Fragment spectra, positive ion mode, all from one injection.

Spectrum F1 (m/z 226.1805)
	69.0702 : 11 [C5H9+]
	81.0701 : 25 [C6H9+]
	83.0857 : 27 [C6H11+]
	84.9599 : 31
	95.0856 : 22 [C7H11+]
	97.1013 : 19 [C7H13+]
	107.0856 : 18 [C8H11+]
	121.1012 : 18 [C9H13+]
	143.9968 : 15
	162.0075 : 48
	163.1482 : 33 [C12H19+ loss of CH5NO2]
	180.1748 : 71 [C12H22N+ loss of CH2O2]
	181.1588 : 12 [C12H21O+ loss of CH3NO]
	226.1804 : 100 [C13H24NO2+ (precursor)]
Which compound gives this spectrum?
The ion is C13H24NO2+. It comes off at 225 s.

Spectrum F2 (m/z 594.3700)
	87.0444 : 7 [C4H7O2+]
	89.0598 : 100 [C4H9O2+]
	101.0600 : 7 [C5H9O2+]
	112.1170 : 4
	133.0861 : 77 [C6H13O3+]
	145.0861 : 8 [C7H13O3+]
	177.1129 : 21 [C8H17O4+]
	239.1480 : 4
	263.9780 : 5
	273.2061 : 4 [C15H29O4+]
	396.9218 : 5
Identity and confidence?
C25H56NO14+; most likely C25H52O14 as [M+NH4]+. No structure assigned. Likely class: Glycerolipids. It comes off at 139 s.
Candidates for C25H52O14 [M+NH4]+, with the chance of each: OCCOCCOCCOCCOCCOCCOCC(O)COCCOCCOCCOCCOCCO (in silico) (7%); OCCOCCOCCOCCOCCOCCOCCOCCOCCOCCOCCOCC(O)CO (in silico) (5%); COC(O)COCCOCCOCCOCCOCCOCCOCCOCCOCCOCCOCCO (4%); OCCOCCOCCOCCOCCOCCOCCOCC(O)COCCOCCOCCOCCO (in silico) (3%); none of these (81%)

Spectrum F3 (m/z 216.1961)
	57.0705 : 28 [C4H9+]
	69.0704 : 46 [C5H9+]
	81.0702 : 44 [C6H9+]
	83.0855 : 66 [C6H11+]
	92.0525 : 17
	95.0855 : 56 [C7H11+]
	97.0651 : 28 [C6H9O+]
	97.1013 : 38 [C7H13+]
	107.0858 : 39 [C8H11+]
	109.1016 : 27 [C8H13+]
	121.1011 : 39 [C9H13+ loss of C3H13NO2]
	163.1486 : 100 [C12H19+ loss of 2 H2O + NH3]
	181.1588 : 61 [C12H21O+ loss of H2O + NH3]
	198.1849 : 27 [C12H24NO+ loss of H2O]
What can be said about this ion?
The ion is C12H26NO2+. It comes off at 210 s.

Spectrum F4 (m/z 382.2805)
	57.0340 : 10 [C3H5O+]
	59.0497 : 100 [C3H7O+]
	69.0702 : 4
	97.0648 : 15 [C6H9O+]
	115.0755 : 86 [C6H11O2+]
	117.0911 : 30 [C6H13O2+]
	173.1173 : 4 [C9H17O3+]
	175.1329 : 9 [C9H19O3+]
	231.1591 : 6
Annotation?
C18H40NO7+; most likely C18H36O7 as [M+NH4]+. No structure assigned. Likely class: Organooxygen compounds. It comes off at 199 s.

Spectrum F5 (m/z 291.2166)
	57.0341 : 100 [C3H5O+]
	59.0497 : 23 [C3H7O+]
	81.0702 : 6 [C6H9+]
	99.0806 : 13 [C6H11O+]
	115.0755 : 10 [C6H11O2+]
	117.0910 : 4
	157.1227 : 15 [C9H17O2+]
Best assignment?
The ion is C15H31O5+. It comes off at 222 s.

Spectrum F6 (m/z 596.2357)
	58.9608 : 3
	89.0599 : 42 [C4H9O2+]
	133.0857 : 3
	149.0236 : 100 [C8H5O3+]
	193.0489 : 20 [C10H9O4+]
	237.0765 : 14 [C12H13O5+]
	281.1015 : 14 [C14H17O6+]
	473.1443 : 16
What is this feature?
C28H38NO13+; most likely C28H34O13 as [M+NH4]+. No structure assigned. It comes off at 221 s.
Candidates for C28H34O13 [M+NH4]+, with the chance of each: O=C(OCCOCCO)c1ccccc1C(=O)OCCOCCOC(=O)c1ccccc1C(=O)OCCOCCO (27%); none of these (73%)

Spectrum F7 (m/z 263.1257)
	84.9599 : 3
	90.9768 : 4
	95.0857 : 3 [C7H11+]
	117.0701 : 4 [C9H9+]
	129.0702 : 14 [C10H9+]
	131.0856 : 4 [C10H11+]
	143.0855 : 16 [C11H11+]
	145.1014 : 4 [C11H13+]
	155.0851 : 4 [C12H11+]
	171.0808 : 8 [C12H11O+ loss of CH9NaO3]
	173.0957 : 3 [C12H13O+ loss of CH7NaO3]
	175.1120 : 3 [C12H15O+ loss of CH5NaO3]
	203.1066 : 4 [C13H15O2+ loss of H5NaO2]
	263.1253 : 100 [C13H20NaO4+ (precursor)]
Annotation?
The ion is C13H20NaO4+. Another ion of the same compound would help confirm this. It comes off at 164 s.

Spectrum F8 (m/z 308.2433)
	57.0341 : 100 [C3H5O+]
	59.0497 : 28 [C3H7O+]
	81.0702 : 5 [C6H9+]
	99.0806 : 18 [C6H11O+]
	101.0962 : 4
	115.0755 : 13 [C6H11O2+]
	117.0912 : 5 [C6H13O2+]
	157.1226 : 30 [C9H17O2+]
	267.1571 : 4
	291.2170 : 12 [C15H31O5+ loss of NH3]
What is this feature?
C15H34NO5+; most likely C15H30O5 as [M+NH4]+. No structure assigned. It comes off at 222 s.
Candidates for C15H30O5 [M+NH4]+, with the chance of each: C=CCOCC(C)OCC(C)OCC(C)OCC(C)O (44%); 2-[2-[2-(2-prop-2-enoxypropoxy)propoxy]propoxy]propan-1-ol, C=CCOC(C)COC(C)COC(C)COC(C)CO (9%); CC1COC(C)COC(C)COC(C)COC(C)CO1 (in silico) (3%); none of these (44%)

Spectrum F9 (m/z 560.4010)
	55.0547 : 8 [C4H7+]
	59.0497 : 19 [C3H7O+]
	73.0652 : 6 [C4H9O+]
	83.0495 : 12 [C5H7O+]
	101.0599 : 100 [C5H9O2+]
	115.0754 : 6 [C6H11O2+]
	117.0912 : 7 [C6H13O2+]
	141.0914 : 6 [C8H13O2+]
	159.1017 : 12 [C8H15O3+]
	217.1442 : 14 [C11H21O4+]
What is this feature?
C26H58NO11+; most likely C26H54O11 as [M+NH4]+. No structure assigned. It comes off at 218 s.

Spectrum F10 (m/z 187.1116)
	56.9653 : 11
	81.0701 : 9 [C6H9+]
	84.9599 : 19
	117.0699 : 31 [C9H9+ loss of C4H6O]
	123.0805 : 16 [C8H11O+ loss of C5H4]
	129.0701 : 31 [C10H9+ loss of C3H6O]
	131.0856 : 82 [C10H11+ loss of C3H4O]
	142.0778 : 11 [C11H10+•]
	144.0937 : 10
	147.0806 : 17 [C10H11O+ loss of C3H4]
	157.1014 : 100 [C12H13+ loss of CH2O]
	159.1170 : 54 [C12H15+ loss of CO]
	163.1150 : 9
	187.1122 : 20 [C13H15O+ (precursor)]
What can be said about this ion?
Tentative composition C13H15O+. It comes off at 192 s.

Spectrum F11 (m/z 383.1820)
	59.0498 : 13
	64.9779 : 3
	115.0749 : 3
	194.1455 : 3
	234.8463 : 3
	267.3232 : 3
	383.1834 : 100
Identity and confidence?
Unassigned. It comes off at 211 s.

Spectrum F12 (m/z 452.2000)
	57.0340 : 45 [C3H5O+]
	75.0444 : 47 [C3H7O2+]
	93.0547 : 100 [C3H9O3+]
	122.0880 : 3
	132.0444 : 34 [C8H6NO+]
	150.0548 : 11 [C8H8NO2+]
	200.1109 : 3
	225.1036 : 4 [C14H13N2O+]
	269.0926 : 15
	313.1997 : 3
	343.1269 : 11 [C15H21NO8+•]
	361.1396 : 4 [C18H21N2O6+ loss of C3H9NO2]
	417.1651 : 5 [C21H25N2O7+ loss of H2O + NH3]
What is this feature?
C21H30N3O8+; most likely C21H26N2O8 as [M+NH4]+. No structure assigned. Likely class: Benzene and substituted derivatives. It comes off at 182 s.
Candidates for C21H26N2O8 [M+NH4]+, with the chance of each: O=C(Nc1ccc(Cc2ccc(NC(=O)OCC(O)CO)cc2)cc1)OCC(O)CO (in silico) (21%); O=C(Nc1ccc(Cc2ccc(NC(=O)OC(CO)CO)cc2)cc1)OC(CO)CO (6%); none of these (73%)

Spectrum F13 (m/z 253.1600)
	81.0698 : 9 [C6H9+]
	95.0858 : 5 [C7H11+]
	107.0488 : 4 [C7H7O+]
	107.0855 : 13 [C8H11+]
	109.1012 : 11 [C8H13+]
	123.0805 : 4 [C8H11O+]
	133.0649 : 13 [C9H9O+]
	133.1010 : 5 [C10H13+]
	145.0647 : 4 [C10H9O+]
	157.0649 : 31 [C11H9O+ loss of C7H12]
	159.0803 : 6 [C11H11O+ loss of C7H10]
	183.0804 : 11 [C13H11O+ loss of C5H10]
	197.0960 : 20 [C14H13O+ loss of C4H8]
	253.1604 : 100 [C18H21O+ (precursor)]
Identity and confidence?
The ion is C18H21O+. It comes off at 188 s.

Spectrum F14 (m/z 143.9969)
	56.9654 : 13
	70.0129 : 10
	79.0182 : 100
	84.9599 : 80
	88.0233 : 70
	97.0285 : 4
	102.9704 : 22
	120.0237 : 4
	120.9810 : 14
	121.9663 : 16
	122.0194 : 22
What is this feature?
Not annotated. It comes off at 155 s.

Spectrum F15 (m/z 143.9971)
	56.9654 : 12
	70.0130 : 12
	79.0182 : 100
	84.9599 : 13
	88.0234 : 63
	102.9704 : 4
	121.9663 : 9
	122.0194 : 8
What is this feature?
Unknown. It comes off at 230 s.

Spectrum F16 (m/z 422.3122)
	85.1013 : 19 [C6H13+]
	95.0858 : 21 [C7H11+]
	107.0853 : 8 [C8H11+]
	113.0963 : 24 [C7H13O+]
	139.1115 : 9 [C9H15O+]
	165.1280 : 27 [C11H17O+]
	185.1166 : 17 [C10H17O3+]
	189.1122 : 9 [C9H17O4+]
	259.1541 : 9
	277.2164 : 100 [C18H29O2+]
	295.2266 : 54 [C18H31O3+]
	351.2546 : 10 [C21H35O4+ loss of H9NO3]
	369.2660 : 36
	387.2744 : 33 [C21H39O6+ loss of H2O + NH3]
Annotation?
C21H44NO7+; most likely C21H40O7 as [M+NH4]+. No structure assigned. Likely class: Fatty Acyls. It comes off at 231 s.

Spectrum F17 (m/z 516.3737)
	57.0341 : 56 [C3H5O+]
	58.9609 : 11
	59.0497 : 100 [C3H7O+]
	75.0443 : 44 [C3H7O2+]
	89.0598 : 9 [C4H9O2+]
	117.0912 : 39 [C6H13O2+]
	117.9978 : 12
	133.0861 : 71 [C6H13O3+]
	140.0685 : 14
	175.1331 : 11 [C9H19O3+]
	191.1276 : 10 [C9H19O4+]
	379.6563 : 7
	400.0652 : 7
Which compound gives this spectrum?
C24H54NO10+; most likely C24H50O10 as [M+NH4]+. No structure assigned. Likely class: Organooxygen compounds. It comes off at 206 s.
Candidates for C24H50O10 [M+NH4]+, with the chance of each: CC(CO)OCC(C)OCC(C)OCC(C)OCC(C)OCC(C)OCCOCCOCCO (in silico) (10%); CC(O)COC(C)COC(C)COC(C)COC(C)COC(C)COC(C)COC(CO)CO (in silico) (5%); none of these (85%)

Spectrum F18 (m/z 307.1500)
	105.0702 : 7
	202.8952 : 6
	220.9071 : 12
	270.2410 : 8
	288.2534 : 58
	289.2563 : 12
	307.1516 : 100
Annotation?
No confident match or formula. It comes off at 186 s.

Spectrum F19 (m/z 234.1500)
	84.9599 : 5
	91.0543 : 5 [C7H7+]
	117.0700 : 30 [C9H9+]
	129.0701 : 32 [C10H9+]
	134.0965 : 52 [C9H12N+]
	145.1012 : 71 [C11H13+ loss of C3H7NO2]
	152.9470 : 4
	157.1017 : 12 [C12H13+ loss of C2H7NO2]
	170.9578 : 12
	175.1118 : 9 [C12H15O+ loss of C2H5NO]
	176.1070 : 27 [C11H14NO+ loss of C3H6O]
	193.1319 : 5
	210.9512 : 10
	234.1492 : 100 [C14H20NO2+ (precursor)]
What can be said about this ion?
The ion is C14H20NO2+. It comes off at 207 s.

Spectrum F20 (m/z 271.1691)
	81.0701 : 16 [C6H9+]
	83.0859 : 6 [C6H11+]
	93.0700 : 12 [C7H9+]
	95.0857 : 9 [C7H11+]
	107.0856 : 9 [C8H11+]
	109.1013 : 8 [C8H13+]
	133.0648 : 36 [C9H9O+]
	157.0651 : 100 [C11H9O+]
	159.0807 : 99 [C11H11O+]
	197.0959 : 9 [C14H13O+ loss of C4H10O]
	252.2319 : 6
	253.1588 : 85 [C18H21O+ loss of H2O]
	254.1624 : 9
	271.1703 : 28 [C18H23O2+ (precursor)]
Identity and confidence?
The ion is C18H23O2+. Likely class: Steroids and steroid derivatives. It comes off at 217 s.

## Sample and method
Organism: Homo sapiens
MS platform: Q Exactive
Material: standard mix of compounds
Run type: standard
Method: C18 positive ESI, Q Exactive
Dataset: Amerindians UrbanizationGradient
Repository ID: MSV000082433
